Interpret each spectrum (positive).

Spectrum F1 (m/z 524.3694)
[104.1068,48] (C5H14NO+) | [184.0733,100] (C5H15NO4P+) | [258.1102,3] | [341.3049,4] | [506.3600,14] (C26H53NO6P+ (loss of H2O)) | [524.3708,28] (C26H55NO7P+ (precursor))
Interpretation: LPC 18:0, C26H54NO7P, [M+H]+; lysophosphatidylcholine by its class-specific fragments. Branching and the place of the chain on the backbone are not determined. tR 9.1 min.

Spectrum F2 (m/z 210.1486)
[133.1572,8] | [147.0858,9] | [149.1243,5] | [157.1048,7] | [165.1876,3] | [166.1537,7] | [175.1061,39] | [182.1726,8] | [192.1487,29] | [193.1225,100] (C12H17O2+ (loss of NH3))
Interpretation: The ion is C12H20NO2+. (p = 0.97). tR 6.3 min.

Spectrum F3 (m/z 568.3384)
[104.1068,45] (C5H14NO+) | [124.9999,3] | [184.0734,100] (C5H15NO4P+) | [258.1103,2] | [550.3295,10] (C30H49NO6P+ (loss of H2O)) | [568.3397,15] (C30H51NO7P+ (precursor))
Interpretation: Fragments are those of a lysophosphatidylcholine. Mass fits LPC 22:6, C30H50NO7P, as [M+H]+. tR 6.4 min.

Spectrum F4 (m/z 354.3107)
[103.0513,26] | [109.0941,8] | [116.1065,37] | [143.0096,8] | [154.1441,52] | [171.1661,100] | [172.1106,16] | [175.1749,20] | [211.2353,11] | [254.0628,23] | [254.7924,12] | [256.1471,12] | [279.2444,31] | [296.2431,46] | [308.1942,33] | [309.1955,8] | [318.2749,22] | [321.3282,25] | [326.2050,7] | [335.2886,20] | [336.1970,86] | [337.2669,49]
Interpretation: Unassigned. tR 6.1 min.

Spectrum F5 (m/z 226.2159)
[95.0852,5] (C7H11+) | [97.0645,2] (C6H9O+) | [97.1009,6] (C7H13+) | [100.0755,4] (C5H10NO+) | [107.0853,2] (C8H11+) | [109.1010,5] (C8H13+) | [111.0803,3] (C7H11O+) | [111.1167,5] (C8H15+) | [114.0912,7] (C6H12NO+) | [121.1011,5] (C9H13+) | [125.0960,3] (C8H13O+) | [128.1070,6] (C7H14NO+ (loss of C7H14)) | [135.1169,8] | [139.1116,3] (C9H15O+ (loss of C5H13N)) | [142.1226,4] (C8H16NO+ (loss of C6H12)) | [149.1324,3] (C11H17+ (loss of C3H11NO)) | [153.1273,2] (C10H17O+ (loss of C4H11N)) | [156.1382,3] (C9H18NO+ (loss of C5H10)) | [170.1539,3] (C10H20NO+ (loss of C4H8)) | [191.1794,29] (C14H23+ (loss of H2O + NH3)) | [209.1900,25] (C14H25O+ (loss of NH3)) | [226.2166,100] (C14H28NO+ (precursor))
Interpretation: The ion is C14H28NO+. Likely class: Fatty Acyls. (p = 0.92). tR 9.4 min.

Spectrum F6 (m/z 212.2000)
[95.0852,3] (C7H11+) | [97.0645,2] | [97.1009,4] (C7H13+) | [100.0754,2] (C5H10NO+) | [107.0854,2] (C8H11+) | [109.1010,2] (C8H13+) | [111.0803,2] | [111.1166,2] (C8H15+) | [114.0912,4] (C6H12NO+ (loss of C7H14)) | [121.1010,3] | [123.1167,1] (C9H15+ (loss of C4H11NO)) | [125.0961,2] (C8H13O+ (loss of C5H13N)) | [128.1069,4] (C7H14NO+ (loss of C6H12)) | [135.1168,2] (C10H15+ (loss of C3H11NO)) | [137.1325,1] (C10H17+ (loss of C3H9NO)) | [139.1117,2] (C9H15O+ (loss of C4H11N)) | [142.1226,3] (C8H16NO+ (loss of C5H10)) | [153.1638,1] | [156.1382,2] (C9H18NO+ (loss of C4H8)) | [177.1638,24] (C13H21+ (loss of H2O + NH3)) | [195.1743,21] (C13H23O+ (loss of NH3)) | [212.2009,100] (C13H26NO+ (precursor))
Interpretation: Level 3: related to the [M+H]+ ion of delta-Tridecalactone, CCCCCCCCC1CCCC(=O)O1, with +HN -O (-0.9840 Da). (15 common, 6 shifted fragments) Formula C13H25NO, [M+H]+. Probably O replaced by NH (such as acid to amide); the site is not known. The formula is firmer than the structure. tR 9.4 min.

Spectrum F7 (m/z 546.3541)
[104.1068,46] (C5H14NO+) | [184.0733,100] (C5H15NO4P+) | [258.1102,3] | [363.2898,3] | [528.3452,12] (C28H51NO6P+ (loss of H2O)) | [546.3558,22] (C28H53NO7P+ (precursor))
Interpretation: LPC 20:3, C28H52NO7P, [M+H]+; lysophosphatidylcholine by its class-specific fragments. Double-bond position and branching are not determined. tR 7.1 min.

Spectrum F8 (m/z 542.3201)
[104.1068,41] (C5H14NO+) | [146.9818,4] (C2H5NaO4P+) | [483.2481,100] (C23H41NaO7P+ (loss of C3H9N)) | [542.3220,21] (C26H50NNaO7P+ (precursor))
Interpretation: Likely formula C26H50NO7P ([M+Na]+, ion C26H50NNaO7P+). Likely class: Glycerophospholipids. (p = 0.99). tR 6.7 min.

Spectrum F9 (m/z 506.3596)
[124.9999,3] (C2H6O4P+) | [163.0157,5] (C5H8O4P+) | [166.0630,1] | [181.0263,2] (C5H10O5P+) | [184.0737,1] (C5H15NO4P+) | [311.2946,1] | [447.2875,17] (C23H44O6P+ (loss of C3H9N)) | [448.2913,4] | [506.3603,100] (C26H53NO6P+ (precursor))
Interpretation: Lipid LPC O-18:2 (C26H52NO6P, [M+H]+), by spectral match. (ether lysophosphatidylcholine). tR 9.0 min.

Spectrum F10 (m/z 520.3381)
[104.1068,47] (C5H14NO+) | [184.0732,100] (C5H15NO4P+) | [258.1102,3] | [337.2738,3] | [502.3293,13] (C26H49NO6P+ (loss of H2O)) | [520.3398,25] (C26H51NO7P+ (precursor))
Interpretation: Fragments are those of a lysophosphatidylcholine. Mass fits LPC 18:2, C26H50NO7P, as [M+H]+. tR 6.8 min.

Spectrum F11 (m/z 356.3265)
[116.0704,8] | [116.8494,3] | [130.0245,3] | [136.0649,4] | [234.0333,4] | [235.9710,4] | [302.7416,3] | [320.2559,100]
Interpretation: No confident match or formula. tR 6.4 min.

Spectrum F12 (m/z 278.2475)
[95.0852,7] (C7H11+) | [109.1010,9] (C8H13+) | [121.1009,4] (C9H13+) | [123.1168,10] (C9H15+) | [128.1069,3] (C7H14NO+) | [135.1167,5] (C10H15+) | [137.1325,6] (C10H17+) | [142.1227,3] | [147.1169,3] | [149.1323,6] (C11H17+) | [151.1481,3] (C11H19+) | [156.1380,3] | [159.1168,2] | [161.1326,3] (C12H17+) | [163.1481,7] (C12H19+) | [173.1322,4] | [177.1636,5] (C13H21+) | [187.1484,3] | [233.2256,3] | [243.2105,25] (C18H27+ (loss of H2O + NH3)) | [261.2213,72] (C18H29O+ (loss of NH3)) | [278.2475,100] (C18H32NO+ (precursor))
Interpretation: The ion is C18H32NO+. (p = 0.98). tR 7.3 min.

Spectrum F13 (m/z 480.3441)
[104.1068,21] (C5H14NO+) | [124.9997,2] (C2H6O4P+) | [166.0629,1] (C5H13NO3P+) | [181.0261,6] (C5H10O5P+) | [184.0734,8] (C5H15NO4P+) | [240.0995,10] (C8H19NO5P+) | [339.2893,2] (C21H39O3+) | [480.3447,100] (C24H51NO6P+ (precursor))
Interpretation: Likely formula C24H50NO6P ([M+H]+, ion C24H51NO6P+). Likely class: Glycerophospholipids. (p = 0.96). tR 8.0 min.

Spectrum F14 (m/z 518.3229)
[104.1068,42] (C5H14NO+) | [184.0733,100] (C5H15NO4P+) | [258.1101,3] | [335.2581,2] | [500.3134,10] (C26H47NO6P+ (loss of H2O)) | [518.3237,19] (C26H49NO7P+ (precursor))
Interpretation: Lipid: LPC 18:3 (C26H48NO7P, [M+H]+). The chain is known only by its carbons and double bonds. tR 6.2 min.

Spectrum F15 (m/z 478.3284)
[125.0000,3] (C2H6O4P+) | [163.0157,6] (C5H8O4P+) | [166.0632,1] | [181.0264,2] (C5H10O5P+) | [184.0738,1] (C5H15NO4P+) | [239.2373,1] | [283.2638,1] (C18H35O2+) | [419.2567,20] (C21H40O6P+ (loss of C3H9N)) | [420.2600,5] | [478.3297,100] (C24H49NO6P+ (precursor))
Interpretation: The ion is C24H49NO6P+. Likely class: Glycerophospholipids. (p = 0.99). tR 7.4 min.

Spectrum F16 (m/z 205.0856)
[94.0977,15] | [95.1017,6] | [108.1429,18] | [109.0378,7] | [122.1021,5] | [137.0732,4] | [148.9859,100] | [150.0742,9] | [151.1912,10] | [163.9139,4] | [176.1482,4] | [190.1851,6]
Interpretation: No confident match or formula. tR 6.5 min.

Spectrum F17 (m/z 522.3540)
[104.1067,46] (C5H14NO+) | [184.0732,100] (C5H15NO4P+) | [258.1102,3] | [339.2891,3] | [504.3448,12] (C26H51NO6P+ (loss of H2O)) | [522.3554,23] (C26H53NO7P+ (precursor))
Interpretation: lysophosphatidylcholine; LPC 18:1; C26H52NO7P; [M+H]+. The chain is known only by its carbons and double bonds. tR 7.9 min.

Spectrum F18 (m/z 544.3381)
[104.1068,47] (C5H14NO+) | [124.9997,2] | [184.0733,100] (C5H15NO4P+) | [258.1101,3] | [484.2524,2] | [485.2542,3] | [526.3294,10] (C28H49NO6P+ (loss of H2O)) | [544.3398,17] (C28H51NO7P+ (precursor))
Interpretation: LPC 20:4, C28H50NO7P, [M+H]+; lysophosphatidylcholine by its class-specific fragments. tR 6.7 min.

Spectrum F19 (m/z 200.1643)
[95.0853,48] (C7H11+) | [97.0638,5] (C6H9O+) | [98.0964,12] | [99.0802,7] (C6H11O+) | [102.0912,11] | [103.0323,36] | [105.0695,10] (C8H9+ (loss of C3H13NO2)) | [107.0852,7] (C8H11+ (loss of C3H11NO2)) | [119.0849,6] (C9H11+ (loss of C2H11NO2)) | [121.1004,7] (C9H13+ (loss of C2H9NO2)) | [123.0804,4] (C8H11O+ (loss of C3H11NO)) | [123.1170,18] (C9H15+ (loss of C2H7NO2)) | [135.1167,8] (C10H15+ (loss of CH7NO2)) | [137.1329,16] (C10H17+ (loss of CH5NO2)) | [147.1169,82] (C11H15+ (loss of 2 H2O + NH3)) | [165.1274,86] (C11H17O+ (loss of H2O + NH3)) | [182.0634,59] | [182.1540,88] (C11H20NO+ (loss of H2O)) | [183.1380,87] (C11H19O2+ (loss of NH3)) | [183.7960,4] | [184.0386,4] | [200.1646,100] (C11H22NO2+ (precursor))
Interpretation: The ion is C11H22NO2+. (p = 0.97). tR 7.0 min.

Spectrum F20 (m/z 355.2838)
[95.0852,27] (C7H11+) | [97.1009,15] (C7H13+) | [107.0853,9] (C8H11+) | [109.1010,28] (C8H13+) | [111.1167,9] (C8H15+) | [121.1010,24] (C9H13+) | [123.1167,21] (C9H15+) | [133.1011,12] (C10H13+) | [135.1169,21] (C10H15+) | [137.1325,14] (C10H17+) | [147.1168,13] (C11H15+) | [149.1324,23] (C11H17+) | [151.1480,12] (C11H19+) | [161.1323,16] (C12H17+) | [163.1481,24] (C12H19+) | [165.1637,9] (C12H21+) | [175.1479,15] (C13H19+) | [189.1639,10] (C14H21+) | [245.2264,98] (C18H29+) | [263.2369,100] (C18H31O+ (loss of C3H8O3)) | [337.2738,46] (C21H37O3+ (loss of H2O)) | [355.2839,27] (C21H39O4+ (precursor))
Interpretation: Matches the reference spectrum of MG 18:2: C21H38O4, ion [M+H]+. Double-bond position and branching are not determined. Belongs to monoacylglycerol. tR 8.5 min.

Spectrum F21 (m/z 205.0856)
[91.0534,8] (C7H7+) | [93.0696,50] (C7H9+) | [95.0853,13] | [102.8936,3] | [107.0853,64] (C8H11+ (loss of C4H2O3)) | [109.1008,17] | [120.0874,3] | [121.1010,100] (C9H13+ (loss of C3O3)) | [123.1167,22] | [134.1043,6] | [135.1168,85] | [137.1340,4] | [143.9138,3] | [148.1208,5] | [149.1323,48] | [163.1482,16] | [197.2024,3] | [202.0780,3] | [205.0866,17] (C12H13O3+ (precursor))
Interpretation: The ion is C12H13O3+. (p = 0.97). tR 8.3 min.

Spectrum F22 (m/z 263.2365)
[95.0853,7] (C7H11+) | [107.0854,1] (C8H11+) | [109.1011,7] (C8H13+) | [119.0855,1] (C9H11+) | [121.1011,3] (C9H13+) | [123.1169,6] (C9H15+) | [133.1013,2] (C10H13+) | [135.1170,2] (C10H15+) | [137.1326,3] (C10H17+) | [147.1170,2] (C11H15+) | [149.1325,3] (C11H17+) | [151.1482,2] (C11H19+) | [161.1325,2] (C12H17+) | [163.1482,3] (C12H19+) | [165.0699,1] | [165.1638,3] (C12H21+ (loss of C6H10O)) | [175.1482,2] (C13H19+ (loss of C5H12O)) | [179.1796,1] (C13H23+ (loss of C5H8O)) | [183.0806,3] | [189.1640,1] (C14H21+ (loss of C4H10O)) | [245.2267,19] (C18H29+ (loss of H2O)) | [263.2368,100] (C18H31O+ (precursor))
Interpretation: The ion is C18H31O+. Likely class: Fatty Acyls. (p = 1.00). tR 5.9 min.

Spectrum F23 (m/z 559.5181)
[95.0851,50] (C7H11+) | [97.1010,19] (C7H13+) | [109.1011,37] (C8H13+) | [119.0853,17] (C9H11+) | [121.1010,24] (C9H13+) | [123.1164,32] (C9H15+) | [128.1070,24] (C7H14NO+) | [133.1010,26] (C10H13+) | [135.1171,22] (C10H15+) | [137.1316,16] (C10H17+) | [147.1169,22] (C11H15+) | [149.1320,27] (C11H17+) | [161.1313,23] | [163.1492,15] | [165.1630,16] (C12H21+) | [175.1503,15] | [245.2263,79] (C18H29+) | [263.2361,100] (C18H31O+) | [277.2139,20] | [280.2627,38] (C18H34NO+) | [523.4576,14] | [541.4618,30]
Interpretation: The ion is C36H67N2O2+. (p = 0.90). tR 8.2 min.

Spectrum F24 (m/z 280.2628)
[95.0853,18] (C7H11+) | [97.1009,7] (C7H13+) | [109.1011,17] (C8H13+) | [114.0913,8] (C6H12NO+) | [121.1012,9] (C9H13+) | [123.1168,12] (C9H15+) | [128.1071,7] (C7H14NO+) | [133.1012,11] (C10H13+) | [135.1170,9] (C10H15+) | [137.1326,8] (C10H17+) | [147.1170,9] (C11H15+) | [149.1325,10] (C11H17+) | [151.1481,8] (C11H19+) | [161.1325,10] | [163.1482,9] (C12H19+) | [165.1638,9] (C12H21+) | [175.1482,8] | [179.1796,9] (C13H23+) | [221.2266,7] (C16H29+ (loss of C2H5NO)) | [245.2266,67] (C18H29+ (loss of H2O + NH3)) | [263.2371,85] (C18H31O+ (loss of NH3)) | [280.2634,100] (C18H34NO+ (precursor))
Interpretation: The ion is C18H34NO+. (p = 1.00). tR 5.9 min.

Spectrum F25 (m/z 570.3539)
[104.1068,45] (C5H14NO+) | [124.9998,2] | [184.0734,100] (C5H15NO4P+) | [258.1104,3] | [552.3453,10] (C30H51NO6P+ (loss of H2O)) | [570.3560,17] (C30H53NO7P+ (precursor))
Interpretation: LPC 22:5, C30H52NO7P, [M+H]+; lysophosphatidylcholine by its class-specific fragments. tR 6.8 min.

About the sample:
Organism: Homo sapiens
Preparation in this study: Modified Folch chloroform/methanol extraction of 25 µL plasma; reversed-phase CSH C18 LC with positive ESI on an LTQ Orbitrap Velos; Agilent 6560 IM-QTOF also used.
Sample metadata: extract: modified Folch chloroform/methanol; method: LC-MS positive mode, Orbitrap Velos, CSH column; material: plasma
Title: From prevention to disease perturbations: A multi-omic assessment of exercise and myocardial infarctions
